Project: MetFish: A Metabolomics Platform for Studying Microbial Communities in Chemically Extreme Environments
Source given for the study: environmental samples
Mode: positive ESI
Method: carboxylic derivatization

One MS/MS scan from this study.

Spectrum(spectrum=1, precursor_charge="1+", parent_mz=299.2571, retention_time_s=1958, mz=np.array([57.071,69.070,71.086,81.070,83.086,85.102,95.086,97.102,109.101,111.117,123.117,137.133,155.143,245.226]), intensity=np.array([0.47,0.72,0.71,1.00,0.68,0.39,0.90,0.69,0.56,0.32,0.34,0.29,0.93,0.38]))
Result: Level 2: 9,10-Dihydroxystearic acid | C18H36O4 | [M+H-H2O]+ | CCCCCCCCC(O)C(O)CCCCCCCC(=O)O Chain isomers are possible.
Peak assignments: 57.071: C4H9+; 69.070: C5H9+; 71.086: C5H11+; 81.070: C6H9+; 83.086: C6H11+; 85.102: C6H13+; 95.086: C7H11+; 97.102: C7H13+; 109.101: C8H13+; 111.117: C8H15+; 123.117: C9H15+; 155.143: C10H19O+; 245.226: C18H29+
